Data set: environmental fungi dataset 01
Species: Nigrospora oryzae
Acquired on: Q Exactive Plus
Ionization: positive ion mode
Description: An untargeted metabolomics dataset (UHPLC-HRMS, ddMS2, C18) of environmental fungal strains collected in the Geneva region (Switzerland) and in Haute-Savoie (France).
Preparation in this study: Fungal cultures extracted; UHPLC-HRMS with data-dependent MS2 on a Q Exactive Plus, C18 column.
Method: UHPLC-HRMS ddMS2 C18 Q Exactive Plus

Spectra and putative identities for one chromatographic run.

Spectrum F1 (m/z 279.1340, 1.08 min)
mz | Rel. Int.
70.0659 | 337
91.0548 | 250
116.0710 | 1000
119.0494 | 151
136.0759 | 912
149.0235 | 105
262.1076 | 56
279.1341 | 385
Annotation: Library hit: tyrosyl-proline; C14H18N2O4; [M+H]+; NC(Cc1ccc(O)cc1)C(=O)N1CCCC1C(=O)O. Stereochemistry is not determined. Belongs to Organic acids and derivatives > Carboxylic acids and derivatives.
Peak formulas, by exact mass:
  m/z 279.1341 C14H19N2O4+ precursor
  m/z 262.1076 C14H16NO4+ (NH3 lost)
  m/z 136.0759 C8H10NO+ tyrosine immonium
  m/z 119.0494 C8H7O+
  m/z 116.0710 C5H10NO2+ from *N1CCCC1C(=O)O
  m/z 91.0548 C7H7+ benzyl/tropylium
  m/z 70.0659 C4H8N+ pyrrolinium (proline/pyrrolidine immonium)

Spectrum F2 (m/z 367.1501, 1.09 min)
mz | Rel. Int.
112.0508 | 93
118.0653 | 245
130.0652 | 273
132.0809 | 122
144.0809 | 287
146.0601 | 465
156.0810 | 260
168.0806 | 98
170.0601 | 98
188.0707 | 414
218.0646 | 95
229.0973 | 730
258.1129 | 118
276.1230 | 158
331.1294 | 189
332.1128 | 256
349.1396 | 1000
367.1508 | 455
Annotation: Formula only (level 4): C17H22N2O7, [M+H]+.
Peak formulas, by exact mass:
  m/z 367.1508 C17H23N2O7+ precursor
  m/z 349.1396 C17H21N2O6+ (H2O lost)
  m/z 332.1128 C17H18NO6+ (H2O + NH3 lost)
  m/z 331.1294 C17H19N2O5+ (2 H2O lost)
  m/z 276.1230 C15H18NO4+ (C2H5NO3 lost)
  m/z 258.1129 C15H16NO3+
  m/z 229.0973 C13H13N2O2+
  m/z 188.0707 C11H10NO2+
  m/z 170.0601 C11H8NO+
  m/z 168.0806 C12H10N+
  m/z 156.0810 C11H10N+
  m/z 146.0601 C9H8NO+
  m/z 144.0809 C10H10N+
  m/z 132.0809 C9H10N+
  m/z 130.0652 C9H8N+
  m/z 118.0653 C8H8N+

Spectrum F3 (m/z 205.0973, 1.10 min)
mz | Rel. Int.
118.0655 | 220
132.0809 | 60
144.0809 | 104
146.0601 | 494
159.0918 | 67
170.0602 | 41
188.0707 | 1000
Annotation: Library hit: Tryptophan; C11H12N2O2; [M+H]+; NC(Cc1c[nH]c2ccccc12)C(=O)O. Alternative with the same formula: O=C(O)CNCc1c[nH]c2ccccc12.
Peak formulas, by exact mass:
  m/z 188.0707 C11H10NO2+ (NH3 lost)
  m/z 170.0602 C11H8NO+ (H2O + NH3 lost)
  m/z 159.0918 C10H11N2+ (CH2O2 lost)
  m/z 146.0601 C9H8NO+ (C2H5NO lost)
  m/z 144.0809 C10H10N+ (CH3NO2 lost)
  m/z 132.0809 C9H10N+ (C2H3NO2 lost)
  m/z 118.0655 C8H8N+ (C3H5NO2 lost)

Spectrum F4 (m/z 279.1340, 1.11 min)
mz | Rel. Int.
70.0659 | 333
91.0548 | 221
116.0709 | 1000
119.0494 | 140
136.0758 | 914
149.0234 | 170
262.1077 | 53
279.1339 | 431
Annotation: tyrosyl-proline, C14H18N2O4, [M+H]+, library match (level 2). SMILES NC(Cc1ccc(O)cc1)C(=O)N1CCCC1C(=O)O.
Peak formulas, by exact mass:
  m/z 279.1339 C14H19N2O4+ precursor
  m/z 262.1077 C14H16NO4+ (NH3 lost)
  m/z 136.0758 C8H10NO+ tyrosine immonium
  m/z 119.0494 C8H7O+
  m/z 116.0709 C5H10NO2+ from *N1CCCC1C(=O)O
  m/z 91.0548 C7H7+ benzyl/tropylium
  m/z 70.0659 C4H8N+ pyrrolinium (proline/pyrrolidine immonium)

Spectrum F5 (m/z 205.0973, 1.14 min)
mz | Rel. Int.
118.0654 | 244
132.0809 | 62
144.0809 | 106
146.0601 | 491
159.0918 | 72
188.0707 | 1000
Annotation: [M+H]+, C11H12N2O2, NC(Cc1c[nH]c2ccccc12)C(=O)O, Tryptophan [level 2] The spectrum does not separate it from O=C(O)CNCc1c[nH]c2ccccc12.
Peak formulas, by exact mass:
  m/z 188.0707 C11H10NO2+ (NH3 lost)
  m/z 159.0918 C10H11N2+ (CH2O2 lost)
  m/z 146.0601 C9H8NO+ (C2H5NO lost)
  m/z 144.0809 C10H10N+ (CH3NO2 lost)
  m/z 132.0809 C9H10N+ (C2H3NO2 lost)
  m/z 118.0654 C8H8N+ (C3H5NO2 lost)

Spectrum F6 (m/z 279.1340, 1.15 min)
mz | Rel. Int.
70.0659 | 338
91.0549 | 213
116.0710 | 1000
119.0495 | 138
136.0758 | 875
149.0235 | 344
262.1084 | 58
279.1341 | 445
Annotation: Level 2: tyrosyl-proline | C14H18N2O4 | [M+H]+ | C(N)(Cc1ccc(O)cc1)C(=O)N1CCCC1C(=O)O A positional isomer or stereoisomer could give the same spectrum. Compound class: Organic acids and derivatives / Carboxylic acids and derivatives.
Peak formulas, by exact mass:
  m/z 279.1341 C14H19N2O4+ precursor
  m/z 262.1084 C14H16NO4+ (NH3 lost)
  m/z 136.0758 C8H10NO+ tyrosine immonium
  m/z 119.0495 C8H7O+
  m/z 116.0710 C5H10NO2+ from *N1CCCC1C(=O)O
  m/z 91.0549 C7H7+ benzyl/tropylium
  m/z 70.0659 C4H8N+ pyrrolinium (proline/pyrrolidine immonium)

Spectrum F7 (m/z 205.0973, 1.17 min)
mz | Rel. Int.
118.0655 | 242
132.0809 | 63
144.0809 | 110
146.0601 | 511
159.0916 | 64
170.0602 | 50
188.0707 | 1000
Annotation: Neutral formula C11H12N2O2 ([M+H]+); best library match Tryptophan, SMILES NC(Cc1c[nH]c2ccccc12)C(=O)O. Could also be O=C(O)CNCc1c[nH]c2ccccc12.
Peak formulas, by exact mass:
  m/z 188.0707 C11H10NO2+ (NH3 lost)
  m/z 170.0602 C11H8NO+ (H2O + NH3 lost)
  m/z 159.0916 C10H11N2+ (CH2O2 lost)
  m/z 146.0601 C9H8NO+ (C2H5NO lost)
  m/z 144.0809 C10H10N+ (CH3NO2 lost)
  m/z 132.0809 C9H10N+ (C2H3NO2 lost)
  m/z 118.0655 C8H8N+ (C3H5NO2 lost)

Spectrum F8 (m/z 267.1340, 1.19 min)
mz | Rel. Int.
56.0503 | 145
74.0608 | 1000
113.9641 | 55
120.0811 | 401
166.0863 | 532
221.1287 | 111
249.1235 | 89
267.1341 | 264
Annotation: Level 2: H-Thr-Phe-OH | C13H18N2O4 | [M+H]+ | CC(O)C(N)C(=O)NC(Cc1ccccc1)C(=O)O. Compound class: Carboxylic acids and derivatives.
Peak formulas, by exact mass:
  m/z 267.1341 C13H19N2O4+ precursor
  m/z 249.1235 C13H17N2O3+ (H2O lost)
  m/z 221.1287 C12H17N2O2+ (CH2O2 lost)
  m/z 166.0863 C9H12NO2+ from *NC(Cc1ccccc1)C(=O)O
  m/z 120.0811 C8H10N+ phenylalanine immonium
  m/z 74.0608 C3H8NO+
  m/z 56.0503 C3H6N+

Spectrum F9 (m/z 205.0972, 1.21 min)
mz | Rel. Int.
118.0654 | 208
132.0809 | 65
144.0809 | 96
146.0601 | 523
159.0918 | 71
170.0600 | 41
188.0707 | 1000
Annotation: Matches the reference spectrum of Tryptophan. Formula C11H12N2O2, ion [M+H]+, structure NC(Cc1c[nH]c2ccccc12)C(=O)O. The isomer O=C(O)CNCc1c[nH]c2ccccc12 fits about as well. Class: Indoles and derivatives.
Peak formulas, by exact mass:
  m/z 188.0707 C11H10NO2+ (NH3 lost)
  m/z 170.0600 C11H8NO+ (H2O + NH3 lost)
  m/z 159.0918 C10H11N2+ (CH2O2 lost)
  m/z 146.0601 C9H8NO+ (C2H5NO lost)
  m/z 144.0809 C10H10N+ (CH3NO2 lost)
  m/z 132.0809 C9H10N+ (C2H3NO2 lost)
  m/z 118.0654 C8H8N+ (C3H5NO2 lost)

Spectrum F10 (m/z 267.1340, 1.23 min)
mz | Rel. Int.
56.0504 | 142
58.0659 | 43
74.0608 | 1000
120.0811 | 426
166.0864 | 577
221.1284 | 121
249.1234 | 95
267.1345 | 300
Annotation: H-Thr-Phe-OH, C13H18N2O4, [M+H]+, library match (level 2). SMILES CC(O)C(N)C(=O)NC(Cc1ccccc1)C(=O)O. Belongs to Organic acids and derivatives > Carboxylic acids and derivatives.
Peak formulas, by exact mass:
  m/z 267.1345 C13H19N2O4+ precursor
  m/z 249.1234 C13H17N2O3+ (H2O lost)
  m/z 221.1284 C12H17N2O2+ (CH2O2 lost)
  m/z 166.0864 C9H12NO2+ from *NC(Cc1ccccc1)C(=O)O
  m/z 120.0811 C8H10N+ phenylalanine immonium
  m/z 74.0608 C3H8NO+
  m/z 58.0659 C3H8N+
  m/z 56.0504 C3H6N+

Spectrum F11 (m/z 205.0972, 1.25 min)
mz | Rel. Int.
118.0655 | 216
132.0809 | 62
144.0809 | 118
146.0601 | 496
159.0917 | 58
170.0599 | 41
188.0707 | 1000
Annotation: Neutral formula C11H12N2O2 ([M+H]+); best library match Tryptophan, SMILES C(c1c[nH]c2ccccc12)C(N)C(=O)O. The spectrum does not separate it from O=C(O)CNCc1c[nH]c2ccccc12.
Peak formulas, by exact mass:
  m/z 188.0707 C11H10NO2+ (NH3 lost)
  m/z 170.0599 C11H8NO+ (H2O + NH3 lost)
  m/z 159.0917 C10H11N2+ (CH2O2 lost)
  m/z 146.0601 C9H8NO+ (C2H5NO lost)
  m/z 144.0809 C10H10N+ (CH3NO2 lost)
  m/z 132.0809 C9H10N+ (C2H3NO2 lost)
  m/z 118.0655 C8H8N+ (C3H5NO2 lost)

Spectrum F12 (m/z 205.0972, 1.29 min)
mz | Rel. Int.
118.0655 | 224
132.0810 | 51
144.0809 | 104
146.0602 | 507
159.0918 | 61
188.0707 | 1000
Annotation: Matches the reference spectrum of Tryptophan. Formula C11H12N2O2, ion [M+H]+, structure NC(Cc1c[nH]c2ccccc12)C(=O)O. Could also be O=C(O)CNCc1c[nH]c2ccccc12. Class: Organoheterocyclic compounds > Indoles and derivatives.
Peak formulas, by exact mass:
  m/z 188.0707 C11H10NO2+ (NH3 lost)
  m/z 159.0918 C10H11N2+ (CH2O2 lost)
  m/z 146.0602 C9H8NO+ (C2H5NO lost)
  m/z 144.0809 C10H10N+ (CH3NO2 lost)
  m/z 132.0810 C9H10N+ (C2H3NO2 lost)
  m/z 118.0655 C8H8N+ (C3H5NO2 lost)

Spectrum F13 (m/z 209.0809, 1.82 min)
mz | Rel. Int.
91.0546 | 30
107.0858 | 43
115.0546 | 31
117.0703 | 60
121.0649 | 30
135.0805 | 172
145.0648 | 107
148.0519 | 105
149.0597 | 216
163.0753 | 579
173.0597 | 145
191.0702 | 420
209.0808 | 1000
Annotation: Level 3: C11H12O4 | [M+H]+ | 5-(3,4-Dihydroxybenzyl)-4,5-dihydrofuran-2(3H)-one or isomer | O=C1CCC(Cc2ccc(O)c(O)c2)O1 Ambiguous: Pyrenocine A (CC=CC(=O)c1c(OC)cc(=O)oc1C) fits too. (Benzenoids / Phenols).
Peak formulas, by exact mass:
  m/z 209.0808 C11H13O4+ precursor
  m/z 191.0702 C11H11O3+ (H2O lost)
  m/z 163.0753 C10H11O2+ (CH2O2 lost)
  m/z 149.0597 C9H9O2+ (C2H4O2 lost)
  m/z 135.0805 C9H11O+ (C2H2O3 lost)
  m/z 121.0649 C8H9O+ (C3H4O3 lost)

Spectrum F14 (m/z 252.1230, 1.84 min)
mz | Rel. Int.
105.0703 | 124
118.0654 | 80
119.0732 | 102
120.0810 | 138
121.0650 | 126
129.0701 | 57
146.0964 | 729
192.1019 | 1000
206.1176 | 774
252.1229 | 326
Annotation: Level 3: C13H17NO4 | [M+H]+ | CC(Cc1ccccc1)NC(CC(=O)O)C(=O)O or isomer.
Peak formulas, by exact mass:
  m/z 252.1229 C13H18NO4+ precursor
  m/z 192.1019 C11H14NO2+ (C2H4O2 lost)
  m/z 146.0964 C10H12N+
  m/z 129.0701 C10H9+
  m/z 121.0650 C8H9O+
  m/z 120.0810 C8H10N+
  m/z 119.0732 C8H9N+•
  m/z 118.0654 C8H8N+
  m/z 105.0703 C8H9+

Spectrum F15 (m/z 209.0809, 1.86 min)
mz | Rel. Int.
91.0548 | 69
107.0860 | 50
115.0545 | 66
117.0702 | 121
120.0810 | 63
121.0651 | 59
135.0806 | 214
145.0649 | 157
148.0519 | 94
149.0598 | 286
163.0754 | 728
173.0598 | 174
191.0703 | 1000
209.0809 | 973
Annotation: Tentative: 5-(3,4-Dihydroxybenzyl)-4,5-dihydrofuran-2(3H)-one (C11H12O4, [M+H]+), Oc1cc(CC2CCC(=O)O2)ccc1O, or a close isomer. The spectrum does not separate it from Pyrenocine A (CC=CC(=O)c1c(OC)cc(=O)oc1C). Class: Benzenoids > Phenols.
Peak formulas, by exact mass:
  m/z 209.0809 C11H13O4+ precursor
  m/z 191.0703 C11H11O3+ (H2O lost)
  m/z 163.0754 C10H11O2+ (CH2O2 lost)
  m/z 149.0598 C9H9O2+ (C2H4O2 lost)
  m/z 135.0806 C9H11O+ (C2H2O3 lost)
  m/z 121.0651 C8H9O+ (C3H4O3 lost)

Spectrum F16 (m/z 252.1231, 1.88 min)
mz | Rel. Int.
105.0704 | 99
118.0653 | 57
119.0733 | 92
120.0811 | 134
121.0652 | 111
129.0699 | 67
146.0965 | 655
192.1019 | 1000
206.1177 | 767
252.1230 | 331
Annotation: Level 3: C13H17NO4 | [M+H]+ | CC(Cc1ccccc1)NC(CC(=O)O)C(=O)O or isomer.
Peak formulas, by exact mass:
  m/z 252.1230 C13H18NO4+ precursor
  m/z 192.1019 C11H14NO2+ (C2H4O2 lost)
  m/z 146.0965 C10H12N+
  m/z 129.0699 C10H9+
  m/z 121.0652 C8H9O+
  m/z 120.0811 C8H10N+
  m/z 118.0653 C8H8N+
  m/z 105.0704 C8H9+

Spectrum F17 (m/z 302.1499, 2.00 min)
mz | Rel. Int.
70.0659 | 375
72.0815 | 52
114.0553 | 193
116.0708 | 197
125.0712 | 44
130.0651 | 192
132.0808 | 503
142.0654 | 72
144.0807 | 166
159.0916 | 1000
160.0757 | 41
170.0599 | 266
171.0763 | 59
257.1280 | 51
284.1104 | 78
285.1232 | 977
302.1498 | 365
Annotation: C16H19N3O3, [M+H]+: trp-pro or an isomer (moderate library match). NC(Cc1c[nH]c2ccccc12)C(=O)N1CCCC1C(=O)O. Class: Carboxylic acids and derivatives.
Peak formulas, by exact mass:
  m/z 302.1498 C16H20N3O3+ precursor
  m/z 285.1232 C16H17N2O3+ (NH3 lost)
  m/z 170.0599 C11H8NO+
  m/z 159.0916 C10H11N2+
  m/z 144.0807 C10H10N+
  m/z 132.0808 C9H10N+

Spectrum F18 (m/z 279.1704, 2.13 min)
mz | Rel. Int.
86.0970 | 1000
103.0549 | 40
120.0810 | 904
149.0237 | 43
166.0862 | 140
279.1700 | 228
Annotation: Putatively H-Leu-Phe-OH (C15H22N2O3, [M+H]+): CC(C)CC(N)C(=O)NC(Cc1ccccc1)C(=O)O Regioisomers cannot be ruled out by MS2.
Peak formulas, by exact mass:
  m/z 279.1700 C15H23N2O3+ precursor
  m/z 166.0862 C9H12NO2+
  m/z 120.0810 C8H10N+
  m/z 103.0549 C8H7+
  m/z 86.0970 C5H12N+

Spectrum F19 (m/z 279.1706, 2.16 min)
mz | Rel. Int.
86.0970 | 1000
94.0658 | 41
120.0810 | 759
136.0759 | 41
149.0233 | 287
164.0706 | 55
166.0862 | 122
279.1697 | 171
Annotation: [M+H]+ of C15H22N2O3. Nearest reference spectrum H-Leu-Phe-OH, CC(C)CC(N)C(=O)NC(Cc1ccccc1)C(=O)O; the fit is partial, so an isomer is as likely. (Organic acids and derivatives > Carboxylic acids and derivatives).
Peak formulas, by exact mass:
  m/z 279.1697 C15H23N2O3+ precursor
  m/z 166.0862 C9H12NO2+
  m/z 149.0233 C8H5O3+
  m/z 136.0759 C8H10NO+
  m/z 120.0810 C8H10N+
  m/z 86.0970 C5H12N+

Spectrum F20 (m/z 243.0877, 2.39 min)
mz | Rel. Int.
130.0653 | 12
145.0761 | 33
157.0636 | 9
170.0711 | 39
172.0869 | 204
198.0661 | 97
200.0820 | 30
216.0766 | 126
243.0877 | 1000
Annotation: Level 2: lumichrome | C12H10N4O2 | [M+H]+ | Cc1cc2nc3nc(O)nc(O)c3nc2cc1C. Belongs to Organoheterocyclic compounds > Pteridines and derivatives.
Peak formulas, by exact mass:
  m/z 243.0877 C12H11N4O2+ precursor
  m/z 216.0766 C11H10N3O2+ (HCN lost)
  m/z 200.0820 C11H10N3O+ (HNCO lost)
  m/z 198.0661 C11H8N3O+ (CH3NO lost)
  m/z 172.0869 C10H10N3+ (C2HNO2 lost)
  m/z 170.0711 C10H8N3+ (C2H3NO2 lost)
  m/z 145.0761 C9H9N2+ (C3H2N2O2 lost)
  m/z 130.0653 C9H8N+

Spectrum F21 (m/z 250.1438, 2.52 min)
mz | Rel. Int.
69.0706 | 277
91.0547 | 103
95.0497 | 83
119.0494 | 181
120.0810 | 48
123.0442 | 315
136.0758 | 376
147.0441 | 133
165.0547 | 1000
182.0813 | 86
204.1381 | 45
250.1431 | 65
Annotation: [M+H]+ of C14H19NO3; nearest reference O=C(O)C(Cc1ccc(O)cc1)NC1CCCC1, or a close isomer.
Peak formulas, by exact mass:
  m/z 250.1431 C14H20NO3+ precursor
  m/z 204.1381 C13H18NO+ (CH2O2 lost)
  m/z 182.0813 C9H12NO3+ (C5H8 lost)
  m/z 165.0547 C9H9O3+ (C5H11N lost)
  m/z 147.0441 C9H7O2+
  m/z 136.0758 C8H10NO+
  m/z 123.0442 C7H7O2+
  m/z 120.0810 C8H10N+
  m/z 119.0494 C8H7O+
  m/z 91.0547 C7H7+
  m/z 69.0706 C5H9+

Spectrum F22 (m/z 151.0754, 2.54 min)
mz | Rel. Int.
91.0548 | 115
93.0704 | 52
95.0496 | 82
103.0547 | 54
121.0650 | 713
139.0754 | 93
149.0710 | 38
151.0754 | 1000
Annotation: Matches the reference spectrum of 2,4-Dimethoxybenzyl alcohol. Formula C9H12O3, ion [M+H-H2O]+, structure COc1ccc(CO)c(OC)c1. Belongs to Benzene and substituted derivatives.
Peak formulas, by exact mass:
  m/z 121.0650 C8H9O+ methoxybenzyl
  m/z 95.0496 C6H7O+ (C3H4O lost)
  m/z 93.0704 C7H9+ (C2H2O2 lost)
  m/z 91.0548 C7H7+ benzyl/tropylium

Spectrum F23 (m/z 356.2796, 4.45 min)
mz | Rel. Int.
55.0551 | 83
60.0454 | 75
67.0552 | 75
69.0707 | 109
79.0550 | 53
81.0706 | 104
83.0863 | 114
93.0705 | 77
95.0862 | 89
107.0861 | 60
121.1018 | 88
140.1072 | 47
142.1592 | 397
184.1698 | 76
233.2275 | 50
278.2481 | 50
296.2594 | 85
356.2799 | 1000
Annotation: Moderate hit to 8-hydroxy-8-(3-octyloxiran-2-yl)octanoic acid, CCCCCCCCC1OC1C(O)CCCCCCC(=O)O; C18H34O4 as [M+CH3CN+H]+. The formula is firmer than the structure. Compound class: Organic acids and derivatives > Hydroxy acids and derivatives.
Peak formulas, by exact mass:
  m/z 356.2799 C20H38NO4+ precursor
  m/z 296.2594 C18H34NO2+ (C2H4O2 lost)
  m/z 278.2481 C18H32NO+ (C2H6O3 lost)
  m/z 233.2275 C17H29+
  m/z 184.1698 C11H22NO+
  m/z 142.1592 C9H20N+
  m/z 140.1072 C8H14NO+
  m/z 121.1018 C9H13+
  m/z 107.0861 C8H11+
  m/z 95.0862 C7H11+
  m/z 93.0705 C7H9+
  m/z 83.0863 C6H11+
  m/z 81.0706 C6H9+
  m/z 79.0550 C6H7+
  m/z 69.0707 C5H9+
  m/z 67.0552 C5H7+
  m/z 60.0454 C2H6NO+
  m/z 55.0551 C4H7+

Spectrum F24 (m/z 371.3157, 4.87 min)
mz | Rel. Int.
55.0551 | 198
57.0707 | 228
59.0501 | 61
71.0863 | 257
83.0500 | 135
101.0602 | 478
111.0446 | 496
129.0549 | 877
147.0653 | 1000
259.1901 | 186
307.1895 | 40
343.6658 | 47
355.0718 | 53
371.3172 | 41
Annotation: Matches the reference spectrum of Di(2-ethylhexyl) adipate. Formula C22H42O4, ion [M+H]+, structure CCCCC(CC)COC(=O)CCCCC(=O)OCC(CC)CCCC. Belongs to Lipids and lipid-like molecules / Fatty Acyls.
Peak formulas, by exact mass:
  m/z 371.3172 C22H43O4+ precursor
  m/z 259.1901 C14H27O4+ from *OC(=O)CCCCC(=O)OCC(CC)CCCC
  m/z 147.0653 C6H11O4+
  m/z 129.0549 C6H9O3+
  m/z 111.0446 C6H7O2+
  m/z 101.0602 C5H9O2+
  m/z 83.0500 C5H7O+
  m/z 71.0863 C5H11+
  m/z 59.0501 C3H7O+
  m/z 57.0707 C4H9+ from *CCCC
  m/z 55.0551 C4H7+

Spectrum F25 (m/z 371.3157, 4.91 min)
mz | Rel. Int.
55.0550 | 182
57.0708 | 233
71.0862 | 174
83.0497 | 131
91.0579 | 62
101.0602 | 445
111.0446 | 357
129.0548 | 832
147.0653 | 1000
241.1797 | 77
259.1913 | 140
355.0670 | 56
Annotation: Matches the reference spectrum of Di(2-ethylhexyl) adipate. Formula C22H42O4, ion [M+H]+, structure CCCCC(CC)COC(=O)CCCCC(=O)OCC(CC)CCCC.
Peak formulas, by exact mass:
  m/z 259.1913 C14H27O4+ from *OC(=O)CCCCC(=O)OCC(CC)CCCC
  m/z 241.1797 C14H25O3+ from *C(=O)CCCCC(=O)OCC(CC)CCCC
  m/z 147.0653 C6H11O4+
  m/z 129.0548 C6H9O3+
  m/z 111.0446 C6H7O2+
  m/z 101.0602 C5H9O2+
  m/z 83.0497 C5H7O+
  m/z 71.0862 C5H11+
  m/z 57.0708 C4H9+ from *CCCC
  m/z 55.0550 C4H7+

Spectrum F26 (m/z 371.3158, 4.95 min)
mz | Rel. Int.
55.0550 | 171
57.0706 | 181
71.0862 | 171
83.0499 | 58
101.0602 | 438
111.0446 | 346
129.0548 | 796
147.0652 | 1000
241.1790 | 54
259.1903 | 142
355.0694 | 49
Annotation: Level 2: Di(2-ethylhexyl) adipate | C22H42O4 | [M+H]+ | CCCCC(CC)COC(=O)CCCCC(=O)OCC(CC)CCCC.
Peak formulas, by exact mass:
  m/z 259.1903 C14H27O4+ from *OC(=O)CCCCC(=O)OCC(CC)CCCC
  m/z 147.0652 C6H11O4+
  m/z 129.0548 C6H9O3+
  m/z 111.0446 C6H7O2+
  m/z 101.0602 C5H9O2+
  m/z 71.0862 C5H11+
  m/z 57.0706 C4H9+ from *CCCC
  m/z 55.0550 C4H7+

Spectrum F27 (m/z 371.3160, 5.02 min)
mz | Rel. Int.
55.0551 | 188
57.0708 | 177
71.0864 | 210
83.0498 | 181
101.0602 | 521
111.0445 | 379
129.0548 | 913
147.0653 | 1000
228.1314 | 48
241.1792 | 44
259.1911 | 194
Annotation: C22H42O4, seen as [M+H]+. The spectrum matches Di(2-ethylhexyl) adipate, CCC(CCCC)COC(=O)CCCCC(=O)OCC(CC)CCCC (MSI level 2).
Peak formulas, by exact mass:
  m/z 259.1911 C14H27O4+ from *OC(=O)CCCCC(=O)OCC(CC)CCCC
  m/z 147.0653 C6H11O4+
  m/z 129.0548 C6H9O3+
  m/z 111.0445 C6H7O2+
  m/z 101.0602 C5H9O2+
  m/z 83.0498 C5H7O+
  m/z 71.0864 C5H11+
  m/z 57.0708 C4H9+ from *CCCC
  m/z 55.0551 C4H7+

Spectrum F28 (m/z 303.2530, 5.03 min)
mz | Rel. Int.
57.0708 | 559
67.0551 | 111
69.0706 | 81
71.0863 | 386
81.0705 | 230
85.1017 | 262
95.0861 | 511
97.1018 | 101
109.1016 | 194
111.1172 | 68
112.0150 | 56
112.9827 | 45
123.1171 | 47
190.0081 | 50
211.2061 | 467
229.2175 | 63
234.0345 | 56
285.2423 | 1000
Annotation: Lipid MG 14:0 (C17H34O4, [M+H]+), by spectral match. Compound class: monoacylglycerol.
Peak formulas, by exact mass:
  m/z 285.2423 C17H33O3+ (H2O lost)
  m/z 229.2175 C14H29O2+ (C3H6O2 lost)
  m/z 211.2061 C14H27O+ (C3H8O3 lost)
  m/z 123.1171 C9H15+
  m/z 111.1172 C8H15+
  m/z 109.1016 C8H13+
  m/z 97.1018 C7H13+
  m/z 95.0861 C7H11+
  m/z 85.1017 C6H13+
  m/z 81.0705 C6H9+
  m/z 71.0863 C5H11+
  m/z 69.0706 C5H9+
  m/z 67.0551 C5H7+
  m/z 57.0708 C4H9+

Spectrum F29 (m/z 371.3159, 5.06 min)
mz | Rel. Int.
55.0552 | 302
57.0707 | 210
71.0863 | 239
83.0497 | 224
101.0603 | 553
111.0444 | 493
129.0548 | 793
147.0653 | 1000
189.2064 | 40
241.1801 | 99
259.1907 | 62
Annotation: [M+H]+ of Di(2-ethylhexyl) adipate (C22H42O4); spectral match. CCCCC(CC)COC(=O)CCCCC(=O)OCC(CC)CCCC. Class: Lipids and lipid-like molecules > Fatty Acyls.
Peak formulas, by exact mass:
  m/z 259.1907 C14H27O4+ from *OC(=O)CCCCC(=O)OCC(CC)CCCC
  m/z 241.1801 C14H25O3+ from *C(=O)CCCCC(=O)OCC(CC)CCCC
  m/z 147.0653 C6H11O4+
  m/z 129.0548 C6H9O3+
  m/z 111.0444 C6H7O2+
  m/z 101.0603 C5H9O2+
  m/z 83.0497 C5H7O+
  m/z 71.0863 C5H11+
  m/z 57.0707 C4H9+ from *CCCC
  m/z 55.0552 C4H7+
